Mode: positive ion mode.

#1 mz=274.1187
strong (>30%): 110.0713 [C5H8N3+] 156.0761 [C6H10N3O2+]
medium (5-30%): 91.0561 93.0485 157.0789 253.1322
Annotation?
Likely formula C14H15N3O3 ([M+H]+, ion C14H16N3O3+). Retention time: 0.8 min.
Ranked candidates for C14H15N3O3 [M+H]+: 0.50 O=C(Cc1ccccc1)NC(Cc1cnc[nH]1)C(=O)O; 0.50 something else

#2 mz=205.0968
strong (>30%): 118.0650 [C8H8N+ (*c1c[nH]c2ccccc12)] 132.0804 [C9H10N+ (*Cc1c[nH]c2ccccc12)] 143.0724 [C10H9N+•] 144.0798 [C10H10N+] 146.0595 [C9H8NO+]
medium (5-30%): 115.0540 [C9H7+] 117.0588 119.0677 130.0650 [C9H8N+ indolylmethyl (quinolinium)] 142.0648 [C10H8N+] 147.0631 159.0916 [C10H11N2+ tryptophan immonium] 170.0596 [C11H8NO+] 188.0702 [C11H10NO2+]
weak (<5%): 91.0545 [C7H7+] 145.0837 155.0602
Identity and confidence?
C11H12N2O2, seen as [M+H]+. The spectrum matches Tryptophan, NC(Cc1c[nH]c2ccccc12)C(=O)O (MSI level 2). Retention time: 0.9 min.

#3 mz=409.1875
strong (>30%): 188.0701 [C11H10NO2+]
medium (5-30%): 146.0596 [C9H8NO+] 189.0728 205.0969 [C11H13N2O2+]
weak (<5%): 144.0807 [C10H10N+] 159.0908 [C10H11N2+]
What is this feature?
The ion is C22H25N4O4+. Retention time: 0.9 min.
Ranked candidates for C11H12N2O2 [2M+H]+: 0.30 Tryptophan, NC(Cc1c[nH]c2ccccc12)C(=O)O; 0.70 something else

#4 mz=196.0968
strong (>30%): 91.0547 [C7H7+] 119.0483 [C8H7O+] 137.0592 [C8H9O2+]
medium (5-30%): 138.0629 151.0661
What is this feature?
The ion is C10H14NO3+. Class: Phenols. Retention time: 1.0 min.

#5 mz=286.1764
strong (>30%): 70.0659 [C4H8N+] 127.0868 [C6H11N2O+] 229.1548 [C11H21N2O3+]
medium (5-30%): 86.0987 110.0730 128.0687 128.0865 155.0828 183.1504 269.1484 [C13H21N2O4+]
Which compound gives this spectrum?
Likely formula C13H23N3O4 ([M+H]+, ion C13H24N3O4+). Class: Polypeptides. Retention time: 1.0 min.

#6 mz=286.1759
strong (>30%): 70.0661 127.0867 [C6H11N2O+] 229.1550 [C11H21N2O3+]
medium (5-30%): 86.0965 [C5H12N+] 128.0898 155.0807 [C7H11N2O2+] 230.1581 269.1505 [C13H21N2O4+]
weak (<5%): 183.1505
Annotation?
Likely formula C13H23N3O4 ([M+H]+, ion C13H24N3O4+). Retention time: 1.1 min.

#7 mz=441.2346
strong (>30%): 169.1333 [C9H17N2O+] 197.1280 [C10H17N2O2+] 227.1025 [C10H15N2O4+]
medium (5-30%): 70.0675 116.0709 [C5H10NO2+] 170.1371 198.1296 201.1248 228.1071 229.1136 [C5H17N4O6+] 326.1696 [C15H24N3O5+] 327.1754 441.2393 [precursor]
weak (<5%): 298.1748 [C14H24N3O4+]
Identity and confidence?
Likely formula C20H32N4O7 ([M+H]+, ion C20H33N4O7+). Class: Polypeptides. Retention time: 1.1 min.
Ranked candidates for C20H32N4O7 [M+H]+: 0.22 CC(C)C(NC(=O)C1CCCN1)C(=O)NC(CCC(=O)O)C(=O)N1CCCC1C(=O)O (in silico); 0.78 something else

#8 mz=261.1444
strong (>30%): 84.0446 [C4H6NO+] 86.0965 [C5H12N+] 142.0494 [C6H8NO3+] 198.1124 [C10H16NO3+]
medium (5-30%): 85.0482 102.0544 114.0553 130.0494 [C5H8NO3+] 132.1011 [C6H14NO2+] 152.1066 [C9H14NO+] 156.0728 169.0861 244.1171
weak (<5%): 170.1177 [C9H16NO2+]
What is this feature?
Formula C11H20N2O5, ion [M+H]+. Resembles gamma-Glutamylleucine (CC(C)CC(NC(=O)CCC(N)C(=O)O)C(=O)O) but not peak for peak; possibly an isomer. Belongs to Organic acids and derivatives > Carboxylic acids and derivatives. Retention time: 1.1 min.

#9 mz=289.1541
strong (>30%): 121.0647 [C8H9O+] 151.0860 [C8H11N2O+] 169.0965 [C8H13N2O2+] 289.1544 [precursor]
medium (5-30%): 86.0962 [C5H12N+] 93.0714 103.0543 [C8H7+] 109.0765 [C6H9N2+] 122.0674 229.1338 [C14H17N2O+] 271.1462
weak (<5%): 91.0551 [C7H7+] 272.1448
Which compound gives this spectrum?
Level 4: C16H20N2O3 | [M+H]+. Retention time: 3.0 min.

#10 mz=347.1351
strong (>30%): 95.0605 [C5H7N2+] 128.0814 [C5H10N3O+] 137.0229 [C7H5O3+] 211.1186 [C9H15N4O2+]
medium (5-30%): 96.0672 110.0713 [C5H8N3+] 112.0867 [C5H10N3+] 138.0263 138.0657 [C6H8N3O+] 212.1213 220.0600 [C11H10NO4+] 347.1348 [precursor]
Which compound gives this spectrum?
Likely formula C16H18N4O5 ([M+H]+, ion C16H19N4O5+). Class: Carboxylic acids and derivatives. Retention time: 3.0 min.
Ranked candidates for C16H18N4O5 [M+H]+: 0.30 CC1OC(c2cccc(O)c2O)=NC1C(=O)N(O)CCc1c[nH]cn1; 0.23 OPV, CC1ON(CCc2cnc[nH]2)C(=O)C1NC(=O)c1cccc(O)c1O; 0.47 something else

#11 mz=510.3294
strong (>30%): 213.1229 [C10H17N2O3+]
medium (5-30%): 116.0699 [C5H10NO2+] 171.1493 [C9H19N2O+] 197.1283 [C10H17N2O2+] 199.1440 [C10H19N2O2+] 214.1263
Annotation?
Likely formula C25H43N5O6 ([M+H]+, ion C25H44N5O6+). Class: Polypeptides. Retention time: 3.3 min.
Ranked candidates for C25H43N5O6 [M+H]+: 0.49 CC(C)C(N)C(=O)NC(C(=O)NC(C(=O)N1CCCC1C(=O)N1CCCC1C(=O)O)C(C)C)C(C)C; 0.03 CC(C)C(N)C(=O)NC(C(=O)N1CCCC1C(=O)NC(C(=O)N1CCCC1C(=O)O)C(C)C)C(C)C; 0.48 something else

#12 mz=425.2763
strong (>30%): 169.1330 [C9H17N2O+] 229.1543 [C11H21N2O3+]
medium (5-30%): 70.0661 [C4H8N+] 183.1498 [C10H19N2O+] 197.1261 230.1581
What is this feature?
Likely formula C21H36N4O5 ([M+H]+, ion C21H37N4O5+). Class: Polypeptides. Retention time: 3.5 min.
Ranked candidates for C21H36N4O5 [M+H]+: 0.08 CCC(C)C(NC(=O)C1CCCN1C(=O)C(NC(=O)C1CCCN1)C(C)C)C(=O)O (in silico); 0.04 CC(C)CC(NC(=O)C1CCCN1C(=O)C(NC(=O)C1CCCN1)C(C)C)C(=O)O (in silico); 0.88 something else

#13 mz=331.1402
strong (>30%): 95.0610 [C5H7N2+] 112.0868 [C5H10N3+] 137.0230 [C7H5O3+] 138.0653 [C6H8N3O+] 138.1029 [C7H12N3+]
medium (5-30%): 138.0260 167.1295 [C8H15N4+] 192.0646 [C10H10NO3+] 193.0603 [C9H9N2O3+] 195.1240 [C9H15N4O+] 219.0768 [C11H11N2O3+] 220.0595 [C11H10NO4+] 287.1141 [C14H15N4O3+] 288.1159 301.0857 313.1285 [C16H17N4O3+] 319.0962 331.1407 [precursor]
Best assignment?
Likely formula C16H18N4O4 ([M+H]+, ion C16H19N4O4+). Retention time: 3.7 min.
Ranked candidates for C16H18N4O4 [M+H]+: 0.15 CC1OC(c2cccc(O)c2O)=NC1C(=O)NCCc1cnc[nH]1; 0.85 something else

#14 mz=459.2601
strong (>30%): 263.1389 [C14H19N2O3+] 360.1913 [C19H26N3O4+]
medium (5-30%): 70.0665 126.0536 [C4H6N4O+•] 136.0744 [C6H8N4+•] 169.1330 [C9H17N2O+] 197.1272 264.1419 275.1480 361.1930
weak (<5%): 98.0583 195.1136 [C10H15N2O2+] 198.1314
Annotation?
Likely formula C24H34N4O5 ([M+H]+, ion C24H35N4O5+). Class: Polypeptides. Retention time: 3.7 min.
Ranked candidates for C24H34N4O5 [M+H]+: 0.22 CC(C)C(N)C(=O)N1CCCC1C(=O)N1CCCC1C(=O)NC(Cc1ccccc1)C(=O)O (in silico); 0.78 something else

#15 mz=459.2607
strong (>30%): 169.1331 [C9H17N2O+] 263.1383 [C14H19N2O3+]
medium (5-30%): 70.0662 197.1285 [C10H17N2O2+] 215.1382 [C10H19N2O3+] 217.1325 [C13H17N2O+] 264.1421 360.1906 [C19H26N3O4+]
weak (<5%): 126.0545 [C6H8NO2+] 361.1928
What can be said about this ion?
Likely formula C24H34N4O5 ([M+H]+, ion C24H35N4O5+). Class: Polypeptides. Retention time: 3.8 min.
Ranked candidates for C24H34N4O5 [M+H]+: 0.22 CC(C)C(N)C(=O)N1CCCC1C(=O)N1CCCC1C(=O)NC(Cc1ccccc1)C(=O)O (in silico); 0.78 something else

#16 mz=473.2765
strong (>30%): 217.1340 [C13H17N2O+] 229.1544 [C11H21N2O3+]
medium (5-30%): 70.0662 120.0818 183.1460 218.1338 230.1566 245.1286 [C14H17N2O2+] 263.1415 376.2234 [C20H30N3O4+]
weak (<5%): 110.0719 [C5H8N3+] 129.1015 [C6H13N2O+] 211.1406 [C6H19N4O4+] 377.2219 [C24H29N2O2+] 473.2802 [precursor]
Which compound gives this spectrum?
Likely formula C25H36N4O5 ([M+H]+, ion C25H37N4O5+). Class: Polypeptides. Retention time: 4.1 min.
Ranked candidates for C25H36N4O5 [M+H]+: 0.19 CCC(C)C(NC(=O)C1CCCN1C(=O)C(Cc1ccccc1)NC(=O)C1CCCN1)C(=O)O (in silico); 0.03 CC(C)CC(NC(=O)C1CCCN1C(=O)C(Cc1ccccc1)NC(=O)C1CCCN1)C(=O)O (in silico); 0.78 something else

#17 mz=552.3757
strong (>30%): 183.1489 [C10H19N2O+] 211.1436 [C11H19N2O2+] 229.1546 [C11H21N2O3+]
medium (5-30%): 70.0667 212.1460 230.1575 306.2176 [C17H28N3O2+] 324.2282 [C17H30N3O3+] 342.2401 552.3740 [precursor]
weak (<5%): 439.2872
Annotation?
Likely formula C28H49N5O6 ([M+H]+, ion C28H50N5O6+). Class: Carboxylic acids and derivatives. Retention time: 4.5 min.
Ranked candidates for C28H49N5O6 [M+H]+: 0.33 CC(C)CC(N)C(=O)N1CCCC1C(=O)NC(CC(C)C)C(=O)N1CCCC1C(=O)NC(CC(C)C)C(=O)O; 0.10 CCC(C)C(N)C(=O)N1CCCC1C(=O)NC(C(=O)N1CCCC1C(=O)NC(C(=O)O)C(C)CC)C(C)CC (in silico); 0.57 something else

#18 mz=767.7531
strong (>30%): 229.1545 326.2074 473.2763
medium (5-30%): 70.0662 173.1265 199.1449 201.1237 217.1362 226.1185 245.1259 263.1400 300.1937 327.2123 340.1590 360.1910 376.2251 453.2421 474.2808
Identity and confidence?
Unassigned. Retention time: 4.8 min.

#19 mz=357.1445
strong (>30%): 121.0643 [C8H9O+] 137.0229 [C7H5O3+]
medium (5-30%): 138.0265 164.0710 [C9H10NO2+] 164.1060 [C10H14NO+] 192.0656 [C10H10NO3+] 221.1285 [C12H17N2O2+] 357.1449 [precursor]
Best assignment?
Likely formula C19H20N2O5 ([M+H]+, ion C19H21N2O5+). Retention time: 5.0 min.
Ranked candidates for C19H20N2O5 [M+H]+: 0.14 CC1OC(c2cccc(O)c2O)=NC1C(=O)NCCc1ccc(O)cc1 (in silico); 0.86 something else

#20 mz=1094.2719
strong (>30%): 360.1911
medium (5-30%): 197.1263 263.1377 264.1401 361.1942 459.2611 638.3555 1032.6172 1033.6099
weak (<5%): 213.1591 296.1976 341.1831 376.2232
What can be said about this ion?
No annotation. Retention time: 5.1 min.

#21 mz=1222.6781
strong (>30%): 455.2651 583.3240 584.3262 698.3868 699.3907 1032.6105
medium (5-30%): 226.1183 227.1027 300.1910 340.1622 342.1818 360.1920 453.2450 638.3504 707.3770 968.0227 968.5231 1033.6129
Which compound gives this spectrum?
Unknown. Retention time: 5.4 min.

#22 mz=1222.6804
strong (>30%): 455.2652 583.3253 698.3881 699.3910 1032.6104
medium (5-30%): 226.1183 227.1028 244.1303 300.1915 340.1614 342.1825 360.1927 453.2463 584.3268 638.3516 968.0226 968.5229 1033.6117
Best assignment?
Not annotated. Retention time: 5.4 min.

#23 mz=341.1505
strong (>30%): 137.0229 [C7H5O3+]
medium (5-30%): 105.0698 [C8H9+] 138.0265 148.1121 [C10H14N+] 192.0653 [C10H10NO3+] 205.1333 [C12H17N2O+] 341.1495 [precursor]
Annotation?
Likely formula C19H20N2O4 ([M+H]+, ion C19H21N2O4+). Class: Carboxylic acids and derivatives. Retention time: 5.8 min.

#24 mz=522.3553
strong (>30%): 184.0726 [C5H15NO4P+]
medium (5-30%): 86.0962 [C5H12N+] 104.1062 [C5H14NO+] 124.9975 504.3419 522.3585 [precursor]
weak (<5%): 339.2915
Annotation?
Fragments are those of a lysophosphatidylcholine. Mass fits LPC 18:1, C26H52NO7P, as [M+H]+. Retention time: 7.2 min.

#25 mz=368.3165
strong (>30%): 86.0957 [C5H12N+] 132.1008
medium (5-30%): 86.0737 95.0855 [C7H11+] 97.1010 [C7H13+] 107.0854 [C8H11+] 109.0990 121.1009 [C9H13+] 133.1046 135.1148 149.1286 219.2114 [C16H27+] 293.1775 329.1993
weak (<5%): 83.0863 [C6H11+]
What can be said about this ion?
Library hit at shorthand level: FA 16:1 amide of leucine | C22H41NO3 | [M+H]+. The chain is known only by its carbons and double bonds. Retention time: 8.4 min.

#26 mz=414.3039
strong (>30%): 104.0526 [C4H10NS+] 133.0321 [C5H9O2S+] 150.0580 [C5H12NO2S+] 366.3007 [C22H40NO3+]
medium (5-30%): 81.0707 [C6H9+] 95.0832 102.0548 [C4H8NO2+] 109.0989 120.0798 [C8H10N+] 121.0983 135.1173 [C10H15+] 151.0638 320.2939 [C21H38NO+] 367.3025
Annotation?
C23H43NO3S, seen as [M+H]+: FA 18:1 amide of methionine. Compound class: N-acyl amide. Retention time: 8.7 min.

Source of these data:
Source given for the study: food fermentation metagenome
Instrument: maXis
Preparation in this study: Standard ethanol extraction; C18 reversed-phase UHPLC on a Bruker maXis Impact, positive polarity LC-MS/MS.
Extract: ethanol
Material: stilton cheese
Method: C18 RP-UHPLC, positive, maXis Impact
Food category: Cheese_cow_semi_hard_or_soft
Study: GFOP - Food - Plate7 cheese
